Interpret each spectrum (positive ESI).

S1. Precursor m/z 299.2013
95.0830(2), 109.0988(3), 117.0700(3) "C9H9+ loss of C11H18O2", 123.1159(2) "C9H15+ loss of C11H12O2", 129.0704(3) "C10H9+ loss of C10H18O2", 130.0751(2), 131.0877(9), 133.1019(6) "C10H13+ loss of C10H14O2", 135.1161(1) "C10H15+ loss of C10H12O2", 143.0863(3) "C11H11+ loss of C9H16O2", 145.1022(22) "C11H13+ loss of C9H14O2", 146.1044(3), 147.1182(8), 157.1005(3) "C12H13+ loss of C8H14O2", 159.1195(4), 161.0977(1), 169.1027(3), 171.1177(7) "C13H15+ loss of C7H12O2", 181.1025(2), 185.1300(2), 193.1256(4), 195.1158(2) "C15H15+ loss of C5H12O2", 197.1308(4), 198.1455(2), 199.1460(1), 209.1318(2) "C16H17+ loss of C4H10O2", 212.1552(1), 223.1548(2), 227.1807(1) "C17H23+ loss of C3H4O2", 240.1872(1), 253.1975(6), 254.1976(2), 255.1777(4), 255.2115(6) "C19H27+ loss of CO2", 297.1828(2), 299.2014(100) "C20H27O2+ precursor"
Call: Composition C20H27O2+; not identified further. (p = 0.91). It comes off at 6.2 min.

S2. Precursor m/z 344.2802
85.0284(42) "C4H5O2+", 88.0340(2), 106.0680(1), 109.1010(1), 112.0416(1), 126.0222(4), 133.0957(2), 135.0864(1), 150.0316(1), 160.0448(1), 171.1224(1), 172.0797(1), 183.1723(4), 184.0997(1), 187.7804(1), 200.0918(1), 207.0987(1), 219.1926(2), 231.1395(1), 254.1236(1), 256.8259(1), 277.0983(1), 283.1920(1), 285.1712(1), 285.2046(8) "C16H29O4+ loss of C3H9N", 285.9762(1), 287.2062(2), 296.2581(1), 301.1839(1), 323.1475(1), 333.1685(1), 340.3975(1), 342.2092(2), 342.2579(1), 342.3370(2), 344.2801(100) "C19H38NO4+ precursor"
Call: Composition C19H38NO4+; not identified further. Likely class: Fatty Acyls. (p = 0.99). It comes off at 6.2 min.

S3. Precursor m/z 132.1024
86.0959(68) "C5H12N+ loss of CH2O2", 113.9626(27), 132.1009(100) "C6H14NO2+ precursor"
Call: C6H14NO2+; most likely C6H13NO2 as [M+H]+. No structure assigned. Likely class: Carboxylic acids and derivatives. (p = 0.99). It comes off at 6.2 min.
Possible structures for C6H13NO2 [M+H]+ (probability): Leucine, CC(C)CC(N)C(=O)O 0.25 | Isoleucine, CCC(C)C(N)C(=O)O 0.11 | something else 0.64

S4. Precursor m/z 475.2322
85.0272(9), 109.1017(12) "C8H13+", 117.0691(8) "C9H9+", 131.0868(10), 133.1034(10), 143.0864(6) "C11H11+", 145.1007(22) "C11H13+", 147.1159(7) "C11H15+", 157.1039(9), 159.1117(6), 171.1164(100) "C13H15+", 184.1193(10), 185.0994(8), 222.1012(5), 253.1959(78) "C19H25+", 255.1281(9), 255.2103(11) "C19H27+", 265.2098(7), 285.1800(9), 297.1858(7) "C20H25O2+ loss of C6H10O6", 299.2028(71), 300.2018(13), 301.2130(34), 386.2166(7), 386.2413(6), 421.2849(6), 456.3069(8), 459.2950(10), 461.3290(9), 463.3041(7), 472.3520(11), 473.2351(8), 473.2845(7), 473.3272(7), 473.3591(8), 475.2365(15) "C26H35O8+ precursor"
Call: Composition C26H35O8+; not identified further. (p = 0.96). It comes off at 6.3 min.

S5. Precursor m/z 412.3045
79.0559(3), 83.0852(2), 85.0292(3), 86.0978(3), 91.0564(3), 95.0839(3), 107.0856(11) "C8H11+", 119.0854(100) "C9H11+", 120.0891(4), 121.1025(8), 124.0765(2), 129.0704(2), 130.0526(2), 133.0645(5) "C9H9O+", 135.0815(15), 135.1176(4) "C10H15+", 139.0969(2), 144.1016(5) "C7H14NO2+", 145.1001(3), 147.0669(6), 160.0464(2), 181.1036(2), 189.1625(4), 191.1803(6) "C14H23+", 192.1850(3), 209.1889(2), 281.1356(5), 282.1450(2), 353.2265(2), 378.6551(3), 379.6935(2), 395.2892(2), 397.3110(3), 410.1722(3), 410.2904(21), 412.3060(93) "C23H42NO5+ precursor"
Call: Composition C23H42NO5+; not identified further. (p = 0.90). It comes off at 6.4 min.

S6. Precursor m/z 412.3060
85.0260(2), 94.0735(1), 99.0497(1), 99.0854(2), 107.0868(3), 109.1014(2), 111.0846(3), 117.0712(2), 119.0856(100) "C9H11+", 120.0902(3), 121.1009(7) "C9H13+", 122.1054(2), 135.0813(12) "C9H11O+", 135.1155(5), 144.1028(3), 147.0660(3), 149.1307(4), 166.0623(2), 167.1491(2), 179.1476(2), 183.1155(1), 189.1694(2), 191.1805(13) "C14H23+", 192.1791(2), 209.1924(6), 217.1946(1), 233.1909(2), 270.0804(2), 281.1427(5), 328.6746(2), 353.2300(2), 368.1842(2), 396.2755(2), 410.2502(3), 410.2924(11), 412.3056(84) "C23H42NO5+ precursor"
Call: Composition C23H42NO5+; not identified further. (p = 0.90). It comes off at 6.4 min.

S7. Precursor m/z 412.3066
83.0840(1), 85.0291(3) "C4H5O2+", 99.0809(1), 104.0570(1), 105.0706(2), 107.0832(1), 109.1026(4), 119.0629(1), 119.0860(72) "C9H11+", 120.0897(6), 121.1031(8), 123.1156(2), 133.0656(2), 135.0814(11) "C9H11O+", 135.1161(5) "C10H15+", 144.1010(2), 157.0541(1), 160.0420(1), 174.1186(1), 185.1348(1), 191.1798(7) "C14H23+", 192.1823(2), 205.1941(1), 209.1929(3), 255.2124(1), 281.1421(2), 335.2147(1), 353.2231(1), 354.2340(1), 355.6805(1), 397.2227(1), 397.3180(2), 410.1770(1), 410.2217(2), 410.2915(8), 412.3060(100) "C23H42NO5+ precursor"
Call: Composition C23H42NO5+; not identified further. (p = 0.90). It comes off at 6.4 min.

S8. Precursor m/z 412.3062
85.0291(1), 86.0982(1), 93.0693(2), 95.0851(2), 107.0844(2), 109.1013(3) "C8H13+", 111.0805(1), 115.0576(1), 119.0858(51) "C9H11+", 120.0863(1), 121.1010(6) "C9H13+", 123.1171(2) "C9H15+", 133.0614(2), 135.0809(6) "C9H11O+", 135.1178(4) "C10H15+", 144.1030(2), 145.0487(1), 145.1011(1), 149.1354(1), 171.0927(1), 171.1160(1), 189.1600(1), 191.1796(8) "C14H23+", 192.1811(2), 209.1891(3) "C14H25O+", 215.1811(1), 251.2007(2) "C16H27O2+ loss of C7H15NO3", 259.1786(1), 273.2239(1), 281.1406(2), 353.9503(1), 383.2835(1), 401.2188(1), 410.1982(2), 410.2906(6), 412.3066(100) "C23H42NO5+ precursor"
Call: Composition C23H42NO5+; not identified further. (p = 0.90). It comes off at 6.4 min.

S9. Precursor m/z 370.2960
85.0287(14) "C4H5O2+", 86.0985(2), 117.0712(2), 126.0191(2) "C5H4NO3+", 129.0550(2) "C6H9O3+", 130.0497(2) "C5H8NO3+", 144.1008(3), 144.9802(2), 145.1068(3), 160.0430(3), 169.1034(2), 184.0544(2), 184.0819(2), 191.1828(3), 192.1810(2), 225.1354(2) "C12H19NO3+•", 226.2361(2), 238.1297(2), 246.1292(2), 255.1794(3), 265.1928(2), 268.2615(5), 276.2029(2), 298.1534(2), 311.2212(8) "C18H31O4+ loss of C3H9N", 319.2608(4), 324.1301(5), 324.1925(2), 342.1911(2), 347.7030(2), 352.2465(2), 354.1472(2), 360.2134(2), 368.2828(16), 368.7178(2), 370.2954(100) "C21H40NO4+ precursor"
Call: acylcarnitine; CAR 14:1; C21H39NO4; [M+H]+. It comes off at 6.5 min.

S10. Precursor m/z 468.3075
98.1081(3), 121.0982(5), 124.9998(10) "C2H6O4P+", 126.0190(3), 129.0668(3), 130.0474(2), 147.1170(3), 162.0782(2), 171.1166(4) "C13H15+", 175.1150(2), 184.0736(100) "C5H15NO4P+", 185.0784(5), 189.1293(3), 193.1565(3), 201.2464(2), 203.1042(3), 220.1328(2), 223.1655(3), 275.1656(4), 285.2432(5) "C17H33O3+ loss of C5H14NO4P", 286.1447(2), 293.1949(3), 311.1886(3), 331.2165(2), 339.1947(3), 361.2088(2), 395.2944(2), 414.1619(3), 425.2549(2), 425.3203(2), 449.3007(3), 450.2893(3), 466.2392(2), 466.3064(5), 466.3561(3), 468.3072(33) "C22H47NO7P+ precursor"
Call: Composition C22H47NO7P+; not identified further. Likely class: Glycerophospholipids. (p = 0.99). It comes off at 6.5 min.

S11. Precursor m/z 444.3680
85.0279(15) "C4H5O2+", 86.0966(2) "C5H12N+", 93.0690(1) "C7H9+", 107.0810(1), 111.0751(1), 115.0775(1), 121.1014(2) "C9H13+", 126.0260(1), 133.0998(1), 137.1359(1), 144.1020(2) "C7H14NO2+", 149.1310(1), 160.0443(1), 161.0579(1), 161.1375(1), 241.2002(1), 265.2536(1) "C18H33O+ loss of C7H17NO4", 269.1793(2), 283.1972(2), 297.2044(1), 301.2130(1), 303.2329(1), 307.2648(2), 311.2226(1), 367.2845(4) "C22H39O4+ loss of C3H11NO", 390.7737(1), 407.2809(1), 419.1809(1), 425.3511(1), 426.2764(1), 435.2178(1), 441.3414(1), 442.1837(1), 442.2945(1), 442.3583(3), 444.3685(100) "C25H50NO5+ precursor"
Call: Level 3: CAR 18:0;O | C25H49NO5 | [M+H]+. It comes off at 6.5 min.

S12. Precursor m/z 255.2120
84.0824(1), 109.1015(1), 114.0476(1), 116.0572(1), 121.1005(1), 124.0518(1), 128.0617(1), 129.0712(3), 131.0837(14), 132.0878(2), 133.1006(2), 142.0046(1), 143.0850(4) "C11H11+ loss of C8H16", 144.0880(1), 157.1027(1), 159.1170(3), 160.0299(1), 168.0716(2), 171.0714(1), 172.8520(1), 173.0950(1), 173.1328(100) "C13H17+ loss of C6H10", 174.1381(13), 177.1605(1), 179.1097(2), 185.1324(29) "C14H17+ loss of C5H10", 186.1363(6), 188.1539(1), 198.1348(1), 236.1072(2), 255.2109(24) "C19H27+ precursor"
Call: Composition C19H27+; not identified further. (p = 1.00). It comes off at 6.5 min.
Possible structures (probability): C=C1CCCC2(C)c3ccc(C(C)C)cc3CCC12 as [M+H]+ 0.30 | 18-Norabieta-8,11,13-trien-4-ol, CC(C)c1ccc2c(c1)CCC1C(C)(O)CCCC21C as [M+H-H2O]+ 0.28 | C=C1CCC(C)C2c3ccc(C(C)C)cc3CCC12 as [M+H]+ 0.06 | CC1=CCC2(C)c3ccc(C(C)C)cc3CCC2C1 as [M+H]+ 0.05 | something else 0.31

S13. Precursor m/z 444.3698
85.0289(17) "C4H5O2+", 93.0696(1) "C7H9+", 95.0870(1), 99.0831(1), 121.1014(1) "C9H13+", 126.0244(1), 130.0520(1), 131.0795(1), 132.0104(1), 133.1022(2), 144.1027(2) "C7H14NO2+", 153.1271(1) "C10H17O+", 157.1008(1) "C12H13+", 171.1154(1), 173.1355(1), 247.2454(1), 255.1616(1), 255.2100(2), 265.2548(3), 269.1864(1), 279.2373(1), 311.2205(1), 332.2875(1), 367.2872(2), 368.2961(1), 375.1827(1), 382.2451(1), 389.2358(1), 389.2552(1), 399.4334(1), 403.1818(1), 424.2497(1), 424.3426(1), 442.2684(2), 442.3555(4), 444.3688(100) "C25H50NO5+ precursor"
Call: acylcarnitine; CAR 18:0;O; C25H49NO5; [M+H]+. It comes off at 6.5 min.

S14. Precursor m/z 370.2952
85.0281(28) "C4H5O2+", 86.0312(1), 95.0867(2), 97.0633(1), 109.1031(1), 111.0803(1), 121.1014(2) "C9H13+", 129.0801(1), 130.0499(1), 132.0798(1), 135.1178(3) "C10H15+", 139.9949(1), 144.1008(2), 145.1048(1), 157.0487(2) "C7H9O4+", 191.1778(2), 196.0955(1), 224.1190(1), 275.1330(1), 311.2224(6) "C18H31O4+ loss of C3H9N", 319.2744(1), 341.1716(1), 368.2739(3), 368.3302(1), 370.2952(100) "C21H40NO4+ precursor"
Call: Fragments are those of a acylcarnitine. Mass fits CAR 14:1, C21H39NO4, as [M+H]+. It comes off at 6.6 min.

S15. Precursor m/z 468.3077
86.0984(5), 104.1069(22) "C5H14NO+", 105.1088(2), 109.1008(1), 124.9991(7) "C2H6O4P+", 133.1024(1), 162.0216(1), 166.0643(2), 184.0738(100) "C5H15NO4P+", 185.0743(4), 186.0821(1), 258.1115(4), 275.1786(1), 285.2427(4), 287.2415(1), 387.2504(1), 391.2312(2), 415.3174(2), 435.2136(1), 450.2525(1), 450.2957(5) "C22H45NO6P+ loss of H2O", 451.2962(2), 465.3312(1), 466.3436(1), 468.3093(89) "C22H47NO7P+ precursor"
Call: lysophosphatidylcholine; LPC 14:0; C22H46NO7P; [M+H]+. It comes off at 6.6 min.

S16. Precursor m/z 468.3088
86.0969(2), 104.1074(20) "C5H14NO+", 124.9990(8) "C2H6O4P+", 159.1188(1), 160.0444(1), 161.1353(1), 166.0628(2), 184.0738(61) "C5H15NO4P+", 185.0795(2), 186.0789(1), 258.1109(2), 259.1116(1), 285.2438(4) "C17H33O3+ loss of C5H14NO4P", 415.3253(1), 431.2696(1), 449.1885(1), 450.2971(5) "C22H45NO6P+ loss of H2O", 451.2947(1), 466.1954(1), 468.3087(100) "C22H47NO7P+ precursor"
Call: [M+H]+ of LPC 14:0, C22H46NO7P (rule-based lipid annotation). It comes off at 6.6 min.

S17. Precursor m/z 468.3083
86.0970(2), 104.1071(15) "C5H14NO+", 105.1090(1), 125.0001(4) "C2H6O4P+", 160.0426(1), 166.0634(1), 184.0740(50) "C5H15NO4P+", 185.0764(2), 258.1087(2), 285.2410(2) "C17H33O3+ loss of C5H14NO4P", 304.1560(1), 450.2967(4) "C22H45NO6P+ loss of H2O", 465.2938(1), 466.2890(1), 468.3086(100) "C22H47NO7P+ precursor"
Call: Fragments are those of a lysophosphatidylcholine. Mass fits LPC 14:0, C22H46NO7P, as [M+H]+. It comes off at 6.6 min.

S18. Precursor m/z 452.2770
79.0533(1), 109.1031(1), 121.1025(1), 133.1013(1), 135.1160(2), 136.1242(1), 149.1339(1), 159.1181(1), 161.0880(1), 175.1498(1), 216.0603(1), 257.2269(2), 281.2667(1), 311.2578(100) "C19H35O3+ loss of C2H8NO4P", 312.2610(15), 313.2650(1), 397.3083(1), 415.3199(14), 416.3208(2), 433.3258(2), 434.2728(1), 435.2667(1), 449.3138(2), 450.2024(1), 450.2659(1), 450.3059(2), 452.2802(10) "C21H43NO7P+ precursor"
Call: Lipid: LPE 16:1 (C21H42NO7P, [M+H]+). It comes off at 6.7 min.

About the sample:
Organism: Mus musculus
Instrument: maXis
Study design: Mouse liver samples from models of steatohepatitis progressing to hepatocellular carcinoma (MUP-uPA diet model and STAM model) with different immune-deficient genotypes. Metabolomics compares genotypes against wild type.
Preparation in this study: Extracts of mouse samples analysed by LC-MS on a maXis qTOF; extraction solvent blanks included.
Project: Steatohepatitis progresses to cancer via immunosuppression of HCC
